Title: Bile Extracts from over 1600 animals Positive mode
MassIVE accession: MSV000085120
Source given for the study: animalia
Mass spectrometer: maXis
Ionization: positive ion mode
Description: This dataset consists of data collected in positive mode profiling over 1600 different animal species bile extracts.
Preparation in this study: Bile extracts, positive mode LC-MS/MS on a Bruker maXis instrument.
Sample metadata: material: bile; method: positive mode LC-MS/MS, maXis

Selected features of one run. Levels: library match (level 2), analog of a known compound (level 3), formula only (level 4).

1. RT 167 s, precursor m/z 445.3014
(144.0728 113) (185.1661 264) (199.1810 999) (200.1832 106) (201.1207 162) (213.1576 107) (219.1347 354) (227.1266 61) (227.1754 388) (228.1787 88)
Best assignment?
Ion C21H41N4O6+, likely [M+H]+ of C21H40N4O6; structure open. (p = 0.95).
Annotated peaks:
m/z 227.1754 C12H23N2O2+
m/z 227.1266 C12H19O4+
m/z 219.1347 C12H17N3O+•
m/z 213.1576 C11H21N2O2+
m/z 199.1810 C11H23N2O+

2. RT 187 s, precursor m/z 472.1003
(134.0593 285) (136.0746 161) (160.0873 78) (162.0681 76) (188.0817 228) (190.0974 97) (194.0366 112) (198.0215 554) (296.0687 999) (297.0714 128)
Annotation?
Ion C18H22N3O10S+, likely [M+H]+ of C18H21N3O10S; structure open. (p = 0.92).
Annotated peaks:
m/z 296.0687 C12H14N3O4S+
m/z 198.0215 C8H8NO3S+
m/z 194.0366 C8H8N3OS+
m/z 190.0974 C10H12N3O+
m/z 188.0817 C10H10N3O+
m/z 162.0681 C5H12N3OS+
m/z 136.0746 C8H10NO+
m/z 134.0593 C8H8NO+
Candidates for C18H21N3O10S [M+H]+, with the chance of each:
CC(=O)Nc1ccc(S(=O)(=O)N(c2cc(C)on2)C2OC(C(=O)O)C(O)C(O)C2O)cc1 (in silico) (0.18)
CC(=O)Nc1ccc(S(=O)(=O)Nc2cc(CC3OC(C(=O)O)C(O)C(O)C3O)on2)cc1 (in silico) (0.03)
something else (0.79)

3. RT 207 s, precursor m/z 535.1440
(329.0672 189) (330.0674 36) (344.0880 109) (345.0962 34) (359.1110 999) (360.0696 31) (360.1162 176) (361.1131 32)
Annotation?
Ion C25H27O13+, likely [M+H]+ of C25H26O13; structure open. Likely class: Flavonoids. (p = 0.96).
Annotated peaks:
m/z 359.1110 C19H19O7+
m/z 344.0880 C18H16O7+•

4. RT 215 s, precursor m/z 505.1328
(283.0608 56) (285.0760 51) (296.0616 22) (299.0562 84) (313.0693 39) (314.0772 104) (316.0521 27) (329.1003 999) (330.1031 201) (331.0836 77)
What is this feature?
Ion C24H25O12+, likely [M+H]+ of C24H24O12; structure open. Likely class: Flavonoids. (p = 0.96).
Annotated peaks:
m/z 329.1003 C18H17O6+
m/z 314.0772 C17H14O6+•
m/z 285.0760 C16H13O5+
m/z 283.0608 C16H11O5+

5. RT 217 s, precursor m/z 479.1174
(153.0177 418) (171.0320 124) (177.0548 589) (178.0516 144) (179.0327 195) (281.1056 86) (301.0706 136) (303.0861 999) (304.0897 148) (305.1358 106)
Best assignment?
Ion formula C22H23O12+; adduct and structure open. Likely class: Flavonoids. (p = 1.00).
Annotated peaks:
m/z 303.0861 C16H15O6+
m/z 301.0706 C16H13O6+
m/z 179.0327 C9H7O4+
m/z 177.0548 C10H9O3+
m/z 153.0177 C7H5O4+

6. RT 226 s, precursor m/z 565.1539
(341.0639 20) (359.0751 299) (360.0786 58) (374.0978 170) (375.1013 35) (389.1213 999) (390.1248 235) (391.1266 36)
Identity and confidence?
Ion C26H29O14+, likely [M+H]+ of C26H28O14; structure open. (p = 0.96).
Annotated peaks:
m/z 389.1213 C20H21O8+
m/z 374.0978 C19H18O8+•
m/z 359.0751 C18H15O8+

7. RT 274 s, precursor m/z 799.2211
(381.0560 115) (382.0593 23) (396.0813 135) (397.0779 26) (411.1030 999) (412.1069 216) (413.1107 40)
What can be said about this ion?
Ion formula C40H40NaO16+; adduct and structure open. Likely class: Flavonoids. (p = 0.98).
Annotated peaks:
m/z 411.1030 C20H20NaO8+
m/z 381.0560 C18H14NaO8+

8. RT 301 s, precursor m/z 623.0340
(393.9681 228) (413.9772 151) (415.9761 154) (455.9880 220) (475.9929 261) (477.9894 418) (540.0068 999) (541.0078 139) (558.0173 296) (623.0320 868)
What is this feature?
No confident match or formula.

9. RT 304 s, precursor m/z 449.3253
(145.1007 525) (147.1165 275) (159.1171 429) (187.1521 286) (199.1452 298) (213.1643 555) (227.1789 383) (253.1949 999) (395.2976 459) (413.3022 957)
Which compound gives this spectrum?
[M+H-H2O]+ of Varanic acid (C27H46O6); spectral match. CC(CCC(O)C(C)C(=O)O)C1CCC2C3C(O)CC4CC(O)CCC4(C)C3CC(O)C12C.
Annotated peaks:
m/z 413.3022 C27H41O3+ loss of 2 H2O
m/z 227.1789 C17H23+
m/z 213.1643 C16H21+
m/z 159.1171 C12H15+
m/z 147.1165 C11H15+
m/z 145.1007 C11H13+

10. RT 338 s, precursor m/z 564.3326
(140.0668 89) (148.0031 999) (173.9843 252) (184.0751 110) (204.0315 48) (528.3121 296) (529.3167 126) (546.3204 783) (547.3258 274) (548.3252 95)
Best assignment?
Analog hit: (((3a,23R)-3,23-dihydroxy-24-oxocholan-24-yl)amino)ethanesulfonic acid | CC(CC(O)C(=O)NCCS(=O)(=O)O)C1CCC2C3CCC4CC(O)CCC4(C)C3CCC12C | [M+Na]+ | delta +42.0470 | +C3H6. That gives C29H51NO6S ([M+Na]+). Treat the relationship as a lead only.
Annotated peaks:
m/z 546.3204 C29H49NNaO5S+ loss of H2O
